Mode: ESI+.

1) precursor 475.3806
81.0723,9.6
95.0855,30.1 (C7H11+)
109.1019,8.6 (C8H13+)
123.0808,100.0 (C8H11O+)
123.1161,8.3
124.0850,5.4
135.1189,5.8
137.1323,5.5 (C10H17+)
141.0915,68.1 (C8H13O2+)
149.1324,6.6
275.2732,15.7 (C20H35+)
387.3630,7.0 (C27H47O+ loss of C3H4O3)
415.3576,50.2 (C28H47O2+ loss of C2H4O2)
416.3630,9.3
439.3583,10.0 (C30H47O2+ loss of 2 H2O)
440.3632,6.2
457.3685,6.0 (C30H49O3+ loss of H2O)
475.3777,6.8 (C30H51O4+ precursor)
What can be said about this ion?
Ion formula C30H51O4+; adduct and structure open. It comes off at 14.1 min.

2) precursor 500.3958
81.0706,5.9 (C6H9+)
95.0856,9.6 (C7H11+)
97.1017,4.5 (C7H13+)
109.1012,10.2 (C8H13+)
123.1171,7.7
137.1321,6.0 (C10H17+)
149.1334,4.3
151.1482,4.6 (C11H19+)
303.3037,12.4
339.3270,5.5 (C22H43O2+)
363.3274,100.0 (C24H43O2+)
364.3307,15.2
423.3481,14.3 (C26H47O4+ loss of C2H7NO2)
500.3915,4.4 (C28H54NO6+ precursor)
Best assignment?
Likely formula C28H50O6 ([M+NH4]+, ion C28H54NO6+). It comes off at 14.1 min.

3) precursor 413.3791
95.0874,4.9
109.1018,4.6 (C8H13+)
133.1020,4.8
135.1172,4.7
145.1018,5.9 (C11H13+)
147.1171,7.8
159.1175,34.1
161.1327,12.8
173.1325,10.2 (C13H17+)
177.1278,13.4 (C12H17O+)
187.1491,5.0 (C14H19+)
191.1439,6.2 (C13H19O+)
213.1646,5.9 (C16H21+)
255.2111,8.4 (C19H27+)
353.3203,6.0 (C26H41+ loss of C3H8O)
395.3680,75.0 (C29H47+ loss of H2O)
396.3708,16.1
413.3790,100.0 (C29H49O+ precursor)
Which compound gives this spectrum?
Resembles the [M+H-H2O]+ spectrum of 7alpha-Hydroxycholesterol (CC(C)CCCC(C)C1CCC2C3C(O)C=C4CC(O)CCC4(C)C3CCC12C, m/z 385.3465); the precursor differs by +C2H4. Ion formula C29H49O+. The link is tentative. It comes off at 14.1 min.

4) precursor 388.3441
83.0857,39.3 (C6H11+)
85.1014,17.2 (C6H13+)
97.1017,100.0 (C7H13+)
99.1172,6.9 (C7H15+)
111.1175,90.7 (C8H15+)
113.1331,6.3 (C8H17+)
125.1330,59.0 (C9H17+)
139.1487,33.0 (C10H19+)
153.1644,30.9 (C11H21+)
155.1792,7.1 (C11H23+)
167.1798,28.0 (C12H23+)
169.1959,7.6 (C12H25+)
181.1957,20.7 (C13H25+)
195.2110,13.4 (C14H27+)
251.2737,36.0 (C18H35+)
311.2947,48.4 (C20H39O2+ loss of C2H7NO2)
312.3004,7.1
371.3164,8.4 (C22H43O4+ loss of NH3)
Which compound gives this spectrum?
Likely formula C22H42O4 ([M+NH4]+, ion C22H46NO4+). It comes off at 14.1 min.

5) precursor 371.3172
71.0879,5.1
83.0862,47.5 (C6H11+)
85.1023,13.6 (C6H13+)
97.1012,100.0 (C7H13+)
98.1046,5.8
99.1170,5.6 (C7H15+)
111.1176,90.8 (C8H15+)
125.1329,43.5 (C9H17+)
139.1483,14.4 (C10H19+)
153.1643,18.2 (C11H21+)
167.1801,12.7 (C12H23+)
181.1960,10.2 (C13H25+)
195.2096,7.6
251.2743,7.2 (C18H35+)
311.2949,11.0 (C20H39O2+ loss of C2H4O2)
Best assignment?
Likely formula C22H42O4 ([M+H]+, ion C22H43O4+). It comes off at 14.2 min.

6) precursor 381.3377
81.0703,26.0 (C6H9+)
83.0861,62.1 (C6H11+)
95.0861,100.0 (C7H11+)
97.1008,41.8 (C7H13+)
109.1012,63.8 (C8H13+)
111.1174,41.3 (C8H15+)
113.0960,29.6 (C7H13O+)
121.1013,40.8
123.0808,32.7 (C8H11O+)
123.1163,30.1
135.1177,48.2
137.1333,24.9 (C10H17+)
149.1319,32.6
205.1951,63.0 (C15H25+)
223.2057,35.7 (C15H27O+)
283.2254,25.6
321.3145,37.7 (C22H41O+ loss of C2H4O2)
381.3373,91.2 (C24H45O3+ precursor)
What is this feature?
Ion formula C24H45O3+; adduct and structure open. It comes off at 14.2 min.

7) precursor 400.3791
81.0707,35.1 (C6H9+)
83.0860,38.9 (C6H11+)
95.0864,67.5 (C7H11+)
97.1017,80.0 (C7H13+)
109.1016,52.4 (C8H13+)
111.1172,59.8 (C8H15+)
123.1169,48.3
125.1329,37.3 (C9H17+)
137.1331,49.9 (C10H17+)
139.1482,26.6 (C10H19+)
151.1492,34.7 (C11H19+)
153.1640,15.3 (C11H21+)
165.1643,24.1 (C12H21+)
179.1778,16.8
193.1949,10.7 (C14H25+)
249.2576,10.3
305.3218,100.0 (C22H41+ loss of C2H9NO3)
306.3220,15.7
Annotation?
Likely formula C24H46O3 ([M+NH4]+, ion C24H50NO3+). It comes off at 14.2 min.

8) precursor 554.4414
95.0864,14.7 (C7H11+)
99.0806,4.2 (C6H11O+)
123.0809,100.0 (C8H11O+)
124.0835,4.5
141.0916,10.0 (C8H13O2+)
319.2996,7.6 (C22H39O+)
337.3103,15.2 (C22H41O2+)
365.3049,10.6 (C23H41O3+)
379.3170,5.2
441.3740,5.6 (C30H49O2+)
459.3849,42.8 (C30H51O3+ loss of C2H9NO3)
460.3887,7.7
477.3931,6.7 (C30H53O4+ loss of C2H7NO2)
Identity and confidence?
Likely formula C32H56O6 ([M+NH4]+, ion C32H60NO6+). It comes off at 14.2 min.

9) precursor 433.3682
125.0603,4.3 (C7H9O2+)
157.0997,7.7
159.1170,8.2
167.0710,29.6 (C9H11O3+)
173.1313,6.9
177.1291,4.1 (C12H17O+)
253.1943,4.9
303.2683,5.7 (C21H35O+)
363.3242,5.0
369.3525,11.2 (C27H45+ loss of CH2O2 + H2O)
379.3364,61.3 (C28H43+ loss of 3 H2O)
380.3410,13.0
397.3476,100.0 (C28H45O+ loss of 2 H2O)
398.3518,21.9
415.3572,16.8 (C28H47O2+ loss of H2O)
416.3632,6.1
433.3687,62.6 (C28H49O3+ precursor)
Which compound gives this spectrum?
Likely formula C28H48O3 ([M+H]+, ion C28H49O3+). Class: Steroids and steroid derivatives. It comes off at 14.2 min.

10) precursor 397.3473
95.0860,7.7 (C7H11+)
97.1013,8.7 (C7H13+)
133.1025,6.3
145.1025,9.8 (C11H13+)
147.1170,9.1
157.1019,19.6 (C12H13+)
159.1172,23.7
171.1193,7.9
173.1325,15.3 (C13H17+)
175.1121,16.3 (C12H15O+)
185.1323,6.2 (C14H17+)
211.1483,6.4 (C16H19+)
239.1822,7.3
253.1963,8.7 (C19H25+)
369.3506,11.1 (C27H45+ loss of CO)
379.3374,92.1 (C28H43+ loss of H2O)
380.3394,20.8
397.3474,100.0 (C28H45O+ precursor)
What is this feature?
Ion formula C28H45O+; adduct and structure open. Class: Steroids and steroid derivatives. Possibly an in-source product of scan 9. It comes off at 14.3 min.

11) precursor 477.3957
111.1173,11.9 (C8H15+)
137.0587,17.8
165.0931,11.9
167.0705,25.8 (C9H11O3+)
181.0881,32.8
191.1077,11.6 (C12H15O2+)
195.1014,11.6 (C11H15O3+)
211.0974,11.2 (C11H15O4+)
213.1274,27.2 (C15H17O+)
399.3604,11.1
409.3465,68.5 (C29H45O+ loss of CH8O3)
427.3578,55.3 (C29H47O2+ loss of CH6O2)
441.3737,97.0 (C30H49O2+ loss of 2 H2O)
442.3750,23.7
445.3694,53.7 (C29H49O3+ loss of CH4O)
459.3863,54.9 (C30H51O3+ loss of H2O)
460.3840,13.2
477.3955,100.0 (C30H53O4+ precursor)
Which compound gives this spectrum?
Ion formula C30H53O4+; adduct and structure open. Class: Prenol lipids. It comes off at 14.3 min.

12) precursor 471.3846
95.0861,5.3 (C7H11+)
109.1016,5.8 (C8H13+)
119.0859,10.0 (C9H11+)
121.1020,17.9
133.1027,4.5
135.1182,6.4
145.1014,5.6 (C11H13+)
161.1327,4.8
173.1328,7.1 (C13H17+)
205.1950,5.9 (C15H25+)
273.2217,4.5 (C19H29O+)
345.2784,44.6 (C23H37O2+)
346.2849,4.9
437.3793,8.1
453.3739,22.7 (C31H49O2+ loss of H2O)
454.3770,4.6
455.3904,22.1
471.3851,100.0 (C31H51O3+ precursor)
Annotation?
Ion formula C31H51O3+; adduct and structure open. It comes off at 14.3 min.

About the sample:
Source given for the study: eudicotyledons
Acquired on: Maxis II q-TOF
Preparation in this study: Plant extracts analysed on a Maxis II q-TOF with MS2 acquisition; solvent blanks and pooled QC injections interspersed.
Study: Various plant parts
Repository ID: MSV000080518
